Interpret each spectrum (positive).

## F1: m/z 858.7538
547.472[1.00] = C35H63O4+
841.685[0.26]
575.504[0.23] = C37H67O4+
549.486[0.16] = C35H65O4+
601.517[0.11] = C39H69O4+
88.113[0.08]
599.505[0.07] = C39H67O4+
573.485[0.07] = C37H65O4+
Lipid: TG 51:4 (C54H96O6, [M+NH4]+). Sum composition; the individual chains are not resolved. It comes off at 9.4 min.

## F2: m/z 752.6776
752.675[1.00] = C46H90NO6+ (precursor)
479.409[0.44] = C30H55O4+
453.393[0.36] = C28H53O4+
535.471[0.29] = C34H63O4+
493.424[0.26] = C31H57O4+
563.502[0.24] = C36H67O4+ loss of C10H23NO2
577.517[0.23] = C37H69O4+ loss of C9H21NO2
467.409[0.17] = C29H55O4+
507.440[0.16] = C32H59O4+
481.424[0.14] = C30H57O4+
465.392[0.09] = C29H53O4+
549.487[0.07] = C35H65O4+
495.438[0.06]
521.453[0.05]
509.455[0.05] = C32H61O4+
591.534[0.05] = C38H71O4+ loss of C8H19NO2
537.487[0.04] = C34H65O4+
735.650[0.02] = C46H87O6+ loss of NH3
439.380[0.02] = C27H51O4+
triacylglycerol; TG 43:1; C46H86O6; [M+NH4]+. It comes off at 9.6 min.

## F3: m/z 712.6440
439.378[1.00] = C27H51O4+
712.643[0.65] = C43H86NO6+ (precursor)
551.504[0.52] = C35H67O4+ loss of C8H19NO2
495.441[0.35] = C31H59O4+
467.410[0.20] = C29H55O4+
411.348[0.15] = C25H47O4+
523.473[0.14] = C33H63O4+ loss of C10H23NO2
Level 3: TG 40:0 | C43H82O6 | [M+NH4]+. It comes off at 9.5 min.

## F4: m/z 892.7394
892.737[1.00] = C57H98NO6+ (precursor)
573.487[0.15] = C37H65O4+
875.712[0.15] = C57H95O6+ loss of NH3
619.529[0.14] = C39H71O5+
597.488[0.13] = C39H65O4+
571.472[0.11] = C37H63O4+
595.473[0.10] = C39H63O4+
577.519[0.08] = C37H69O4+
593.514[0.08] = C37H69O5+
599.503[0.07] = C39H67O4+
621.487[0.06] = C41H65O4+
337.274[0.02] = C21H37O3+
857.704[0.02] = C57H93O5+ loss of H2O + NH3
519.442[0.02] = C33H59O4+
311.259[0.02] = C19H35O3+
591.498[0.01] = C37H67O5+
623.503[0.01] = C41H67O4+
545.458[0.01] = C35H61O4+
285.222[0.01] = C20H29O+
575.502[0.01] = C37H67O4+
675.534[0.01] = C45H71O4+
889.885[0.01]
triacylglycerol; TG 54:8; C57H94O6; [M+NH4]+. Sum composition; the individual chains are not resolved. It comes off at 9.7 min.

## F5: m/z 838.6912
838.694[1.00] = C53H92NO6+ (precursor)
493.426[0.25] = C31H57O4+
565.484[0.13] = C35H65O5+
821.661[0.07] = C53H89O6+ loss of NH3
599.504[0.05] = C39H67O4+
551.504[0.05] = C35H67O4+
621.488[0.04] = C41H65O4+
567.441[0.04] = C37H59O4+
623.507[0.03] = C41H67O4+
519.440[0.03] = C33H59O4+
565.431[0.02]
517.425[0.02] = C33H57O4+
311.237[0.02] = C22H31O+
539.413[0.02] = C35H55O4+
537.451[0.02] = C33H61O5+
541.425[0.02] = C35H57O4+
761.501[0.02]
573.489[0.02] = C37H65O4+
649.520[0.01] = C43H69O4+ loss of C10H23NO2
601.518[0.01] = C39H69O4+
547.473[0.01] = C35H63O4+
543.442[0.01] = C35H59O4+
[M+NH4]+ of TG 50:7, C53H88O6 (rule-based lipid annotation). Only the total of carbons and double bonds is known. It comes off at 9.4 min.

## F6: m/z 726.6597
726.659[1.00] = C44H88NO6+ (precursor)
453.394[0.56] = C28H53O4+
509.456[0.44] = C32H61O4+
467.410[0.32] = C29H55O4+
481.425[0.24] = C30H57O4+
537.488[0.24] = C34H65O4+ loss of C10H23NO2
439.378[0.19] = C27H51O4+
551.502[0.15] = C35H67O4+ loss of C9H21NO2
523.471[0.07] = C33H63O4+
495.440[0.07] = C31H59O4+
565.518[0.05] = C36H69O4+ loss of C8H19NO2
425.362[0.04] = C26H49O4+
Lipid: TG 41:0 (C44H84O6, [M+NH4]+). It comes off at 9.6 min.

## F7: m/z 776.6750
776.675[1.00] = C48H90NO6+ (precursor)
519.440[0.18] = C33H59O4+
559.471[0.17] = C36H63O4+
481.425[0.15] = C30H57O4+
575.504[0.14] = C37H67O4+
479.410[0.12] = C30H55O4+
517.424[0.10] = C33H57O4+
503.410[0.07] = C32H55O4+
759.650[0.05] = C48H87O6+ loss of NH3
477.394[0.03] = C30H53O4+
561.491[0.03] = C36H65O4+
573.485[0.03] = C37H65O4+
489.393[0.03] = C31H53O4+
547.477[0.02]
587.506[0.02] = C38H67O4+ loss of C10H23NO2
589.518[0.02] = C38H69O4+ loss of C10H21NO2
505.425[0.02] = C32H57O4+
495.439[0.02] = C31H59O4+
741.639[0.02] = C48H85O5+ loss of H2O + NH3
491.408[0.02] = C31H55O4+
261.220[0.02] = C18H29O+
531.437[0.02]
[M+NH4]+ of TG 45:3, C48H86O6 (rule-based lipid annotation). It comes off at 9.5 min.

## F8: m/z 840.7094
840.703[1.00] = C53H94NO6+ (precursor)
521.455[0.17] = C33H61O4+
495.440[0.14] = C31H59O4+
823.678[0.12] = C53H91O6+ loss of NH3
575.502[0.12] = C37H67O4+
601.518[0.09] = C39H69O4+
573.486[0.09] = C37H65O4+
567.439[0.08] = C37H59O4+
519.439[0.08] = C33H59O4+
623.501[0.07] = C41H67O4+
543.440[0.05] = C35H59O4+
541.425[0.04] = C35H57O4+
493.424[0.04] = C31H57O4+
595.467[0.03]
569.453[0.03]
545.458[0.02] = C35H61O4+
597.485[0.02] = C39H65O4+
285.222[0.01] = C20H29O+
805.663[0.01]
599.504[0.01] = C39H67O4+
625.518[0.01] = C41H69O4+
313.273[0.01] = C19H37O3+
Level 3: TG 50:6 | C53H90O6 | [M+NH4]+. It comes off at 9.6 min.

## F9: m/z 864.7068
591.499[1.00] = C37H67O5+
565.482[0.66] = C35H65O5+
577.520[0.38] = C37H69O4+
519.441[0.34] = C33H59O4+
551.503[0.28] = C35H67O4+
847.718[0.28]
545.456[0.17] = C35H61O4+
567.436[0.10]
543.438[0.09]
549.485[0.09]
619.532[0.08] = C39H71O5+
569.455[0.08] = C37H61O4+
647.506[0.08] = C43H67O4+
597.492[0.05]
593.517[0.05]
599.506[0.04]
Best ion formula, uncertain: C55H94NO6+. It comes off at 9.4 min.

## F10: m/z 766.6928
549.485[1.00]
493.422[0.96]
467.407[0.86]
521.453[0.83]
577.516[0.70]
495.438[0.66]
766.689[0.51] = C47H92NO6+ (precursor)
523.471[0.25] = C33H63O4+
749.665[0.08] = C47H89O6+ loss of NH3
265.252[0.05] = C18H33O+
183.174[0.04] = C12H23O+
[M+NH4]+ of TG 44:1, C47H88O6 (rule-based lipid annotation). It comes off at 9.8 min.

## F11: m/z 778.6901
778.689[1.00] = C48H92NO6+ (precursor)
481.424[0.22] = C30H57O4+
561.487[0.21] = C36H65O4+
521.456[0.20] = C33H61O4+
505.426[0.13] = C32H57O4+
519.440[0.13] = C33H59O4+
479.408[0.11] = C30H55O4+
577.518[0.09] = C37H69O4+
743.619[0.08]
491.408[0.06] = C31H55O4+
495.442[0.05] = C31H59O4+
589.519[0.05] = C38H69O4+ loss of C10H23NO2
575.503[0.05] = C37H67O4+
549.487[0.04] = C35H65O4+
507.442[0.04] = C32H59O4+
533.455[0.04] = C34H61O4+
563.503[0.04] = C36H67O4+
493.423[0.03] = C31H57O4+
535.473[0.02] = C34H63O4+
473.329[0.02]
477.396[0.02] = C30H53O4+
603.532[0.02] = C39H71O4+ loss of C9H21NO2
triacylglycerol; TG 45:2; C48H88O6; [M+NH4]+. It comes off at 9.7 min.

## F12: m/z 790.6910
573.486[1.00] = C37H65O4+
790.689[0.89] = C49H92NO6+ (precursor)
517.424[0.88] = C33H57O4+
493.424[0.79] = C31H57O4+
495.440[0.78] = C31H59O4+
519.440[0.56] = C33H59O4+
575.502[0.45] = C37H67O4+
545.457[0.45] = C35H61O4+
491.410[0.43] = C31H55O4+
773.664[0.42] = C49H89O6+ loss of NH3
601.519[0.36] = C39H69O4+ loss of C10H23NO2
261.222[0.15] = C18H29O+
755.655[0.14] = C49H87O5+ loss of H2O + NH3
521.457[0.13] = C33H61O4+
547.473[0.13] = C35H63O4+
263.237[0.05] = C18H31O+
317.248[0.05] = C21H33O2+
603.535[0.05] = C39H71O4+ loss of C10H21NO2
triacylglycerol; TG 46:3; C49H88O6; [M+NH4]+. Sum composition; the individual chains are not resolved. It comes off at 9.6 min.

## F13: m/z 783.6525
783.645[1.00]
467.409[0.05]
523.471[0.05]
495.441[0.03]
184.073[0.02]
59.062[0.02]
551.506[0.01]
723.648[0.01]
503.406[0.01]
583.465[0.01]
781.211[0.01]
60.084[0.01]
No confident match or formula. It comes off at 9.7 min.

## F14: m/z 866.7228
866.720[1.00] = C55H96NO6+ (precursor)
547.472[0.31] = C35H63O4+
545.456[0.19] = C35H61O4+
849.695[0.18] = C55H93O6+ loss of NH3
569.457[0.12] = C37H61O4+
573.488[0.12] = C37H65O4+
593.511[0.11] = C37H69O5+
621.487[0.10] = C41H65O4+
571.472[0.10] = C37H63O4+
599.503[0.06] = C39H67O4+
595.472[0.04] = C39H63O4+
285.230[0.04]
551.504[0.04] = C35H67O4+
623.504[0.03] = C41H67O4+
601.516[0.03] = C39H69O4+
337.274[0.03] = C21H37O3+
597.484[0.02]
567.437[0.02]
267.210[0.02] = C20H27+
831.684[0.02] = C55H91O5+ loss of H2O + NH3
287.236[0.01]
863.958[0.01]
[M+NH4]+ of TG 52:7, C55H92O6 (rule-based lipid annotation). Only the total of carbons and double bonds is known. It comes off at 9.6 min.

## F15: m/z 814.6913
814.691[1.00] = C51H92NO6+ (precursor)
597.489[0.28] = C39H65O4+
521.457[0.27] = C33H61O4+
797.667[0.25] = C51H89O6+ loss of NH3
493.426[0.24] = C31H57O4+
519.442[0.22] = C33H59O4+
517.427[0.15] = C33H57O4+
515.411[0.08] = C33H55O4+
543.442[0.08] = C35H59O4+
541.427[0.08] = C35H57O4+
569.455[0.07] = C37H61O4+
467.409[0.06] = C29H55O4+
625.519[0.05] = C41H69O4+ loss of C10H23NO2
571.472[0.05] = C37H63O4+
599.503[0.04] = C39H67O4+
779.654[0.03] = C51H87O5+ loss of H2O + NH3
259.206[0.03] = C18H27O+
573.486[0.03] = C37H65O4+
257.211[0.03] = C15H29O3+
575.502[0.02] = C37H67O4+
287.237[0.02] = C20H31O+
261.220[0.02] = C18H29O+
Level 3: TG 48:5 | C51H88O6 | [M+NH4]+. Only the total of carbons and double bonds is known. It comes off at 9.5 min.

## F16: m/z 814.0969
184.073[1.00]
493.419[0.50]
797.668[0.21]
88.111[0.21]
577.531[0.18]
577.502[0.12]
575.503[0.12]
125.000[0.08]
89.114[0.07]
Unassigned. It comes off at 9.7 min.

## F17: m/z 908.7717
597.487[1.00] = C39H65O4+
599.504[0.93] = C39H67O4+
891.710[0.72]
744.620[0.28]
88.112[0.23] = C5H14N+
313.277[0.16] = C22H35N+•
649.525[0.15] = C39H71NO6+•
891.593[0.13]
589.480[0.13] = C37H65O5+
623.512[0.11] = C37H69NO6+•
587.466[0.11] = C37H63O5+
873.698[0.11]
603.536[0.09] = C39H71O4+
848.590[0.08]
573.490[0.08] = C37H65O4+
625.524[0.07]
873.778[0.07]
621.484[0.06]
601.517[0.06] = C39H69O4+
637.500[0.05]
595.469[0.05]
743.602[0.05]
Formula only (level 4): ion C58H102NO6+; adduct uncertain. It comes off at 9.5 min.

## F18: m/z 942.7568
942.751[1.00] = C61H100NO6+ (precursor)
623.502[0.17] = C41H67O4+
621.486[0.14] = C41H65O4+
597.487[0.08] = C39H65O4+
925.725[0.07] = C61H97O6+ loss of NH3
645.486[0.03] = C43H65O4+
337.273[0.03] = C21H37O3+
647.502[0.02] = C43H67O4+
339.289[0.02] = C21H39O3+
643.472[0.01] = C43H63O4+
649.518[0.01] = C43H69O4+
311.256[0.01]
285.222[0.01] = C20H29O+
201.164[0.01] = C15H21+
671.498[0.01]
267.210[0.01] = C20H27+
203.180[0.01] = C15H23+
269.226[0.01] = C20H29+
triacylglycerol; TG 58:11; C61H96O6; [M+NH4]+. Only the total of carbons and double bonds is known. It comes off at 9.7 min.

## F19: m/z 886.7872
886.775[1.00]
575.502[0.58] = C37H67O4+
88.113[0.34]
869.719[0.12]
601.518[0.10] = C39H69O4+
599.502[0.06] = C39H67O4+
573.485[0.04] = C37H65O4+
The ion is C56H104NO6+. Class: Glycerolipids. Estimated probability 0.96. It comes off at 9.7 min.

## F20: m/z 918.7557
918.753[1.00] = C59H100NO6+ (precursor)
573.488[0.28] = C37H65O4+
597.488[0.20] = C39H65O4+
901.727[0.14] = C59H97O6+ loss of NH3
599.503[0.09] = C39H67O4+
621.487[0.09] = C41H65O4+
647.502[0.08] = C43H67O4+
623.503[0.06] = C41H67O4+
311.253[0.03]
619.471[0.03] = C41H63O4+
625.519[0.03] = C41H69O4+
337.274[0.02] = C21H37O3+
617.514[0.02] = C39H69O5+
645.488[0.02] = C43H65O4+
571.472[0.02] = C37H63O4+
619.526[0.01]
339.291[0.01] = C21H39O3+
269.227[0.01] = C20H29+
Lipid: TG 56:9 (C59H96O6, [M+NH4]+). Only the total of carbons and double bonds is known. It comes off at 9.8 min.

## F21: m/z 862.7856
862.782[1.00] = C54H104NO6+ (precursor)
88.113[0.67]
575.503[0.21] = C37H67O4+
603.535[0.14] = C39H71O4+
577.518[0.08] = C37H69O4+
549.487[0.05] = C35H65O4+
The ion is C54H104NO6+. Class: Glycerolipids. Estimated probability 0.98. It comes off at 9.8 min.

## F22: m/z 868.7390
868.737[1.00] = C55H98NO6+ (precursor)
573.488[0.51] = C37H65O4+
851.713[0.44] = C55H95O6+ loss of NH3
575.504[0.37] = C37H67O4+
595.473[0.37] = C39H63O4+
571.472[0.31] = C37H63O4+
597.488[0.23] = C39H65O4+
547.473[0.15] = C35H63O4+
569.457[0.09] = C37H61O4+
521.456[0.07] = C33H61O4+
599.504[0.07] = C39H67O4+
833.703[0.06] = C55H93O5+ loss of H2O + NH3
623.505[0.05] = C41H67O4+
261.221[0.04] = C18H29O+
651.535[0.04] = C43H71O4+
337.274[0.04] = C21H37O3+
313.272[0.04] = C19H37O3+
259.205[0.03] = C18H27O+
519.441[0.03] = C33H59O4+
601.518[0.03] = C39H69O4+
311.258[0.02] = C19H35O3+
865.955[0.02]
[M+NH4]+ of TG 52:6, C55H94O6 (rule-based lipid annotation). It comes off at 9.8 min.

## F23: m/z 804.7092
804.705[1.00] = C50H94NO6+ (precursor)
509.455[0.18] = C32H61O4+
547.471[0.14] = C35H63O4+
507.439[0.12] = C32H59O4+
587.502[0.12] = C38H67O4+
559.472[0.11] = C36H63O4+
545.456[0.10] = C35H61O4+
517.425[0.07] = C33H57O4+
787.678[0.07] = C50H91O6+ loss of NH3
575.504[0.06] = C37H67O4+
531.440[0.06] = C34H59O4+
519.440[0.06] = C33H59O4+
505.426[0.05] = C32H57O4+
603.535[0.04] = C39H71O4+
573.487[0.03] = C37H65O4+
533.458[0.03] = C34H61O4+
561.484[0.03]
521.460[0.02] = C33H61O4+
589.518[0.02] = C38H69O4+
769.666[0.02]
522.524[0.02] = C34H68NO2+
261.221[0.02] = C18H29O+
[M+NH4]+ of TG 47:3, C50H90O6 (rule-based lipid annotation). Sum composition; the individual chains are not resolved. It comes off at 9.8 min.

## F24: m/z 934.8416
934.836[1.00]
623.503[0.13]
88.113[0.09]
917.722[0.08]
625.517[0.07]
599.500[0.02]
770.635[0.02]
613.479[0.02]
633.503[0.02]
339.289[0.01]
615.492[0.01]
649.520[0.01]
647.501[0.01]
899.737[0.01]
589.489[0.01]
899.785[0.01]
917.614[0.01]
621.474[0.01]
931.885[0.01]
Not annotated. It comes off at 9.5 min.

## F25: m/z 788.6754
788.674[1.00] = C49H90NO6+ (precursor)
493.425[0.43] = C31H57O4+
571.473[0.27] = C37H63O4+
771.650[0.21] = C49H87O6+ loss of NH3
491.410[0.21] = C31H55O4+
517.425[0.18] = C33H57O4+
599.503[0.16] = C39H67O4+ loss of C10H23NO2
489.394[0.14] = C31H53O4+
573.489[0.12] = C37H65O4+
515.411[0.11] = C33H55O4+
519.440[0.09] = C33H59O4+
601.519[0.08] = C39H69O4+ loss of C10H21NO2
543.441[0.07] = C35H59O4+
545.455[0.05] = C35H61O4+
753.638[0.05] = C49H85O5+ loss of H2O + NH3
261.222[0.05] = C18H29O+
575.503[0.04] = C37H67O4+
521.456[0.03] = C33H61O4+
547.472[0.03] = C35H63O4+
467.409[0.03] = C29H55O4+
243.210[0.02] = C18H27+
257.212[0.02] = C15H29O3+
Lipid: TG 46:4 (C49H86O6, [M+NH4]+). It comes off at 9.4 min.

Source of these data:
Species: Homo sapiens
Study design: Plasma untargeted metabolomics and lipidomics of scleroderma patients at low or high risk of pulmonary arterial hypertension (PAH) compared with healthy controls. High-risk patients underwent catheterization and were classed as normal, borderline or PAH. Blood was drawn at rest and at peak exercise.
Treatment: rest
Method: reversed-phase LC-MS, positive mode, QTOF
Material: plasma
Clinical group: scleroderma, low risk of PAH
Title: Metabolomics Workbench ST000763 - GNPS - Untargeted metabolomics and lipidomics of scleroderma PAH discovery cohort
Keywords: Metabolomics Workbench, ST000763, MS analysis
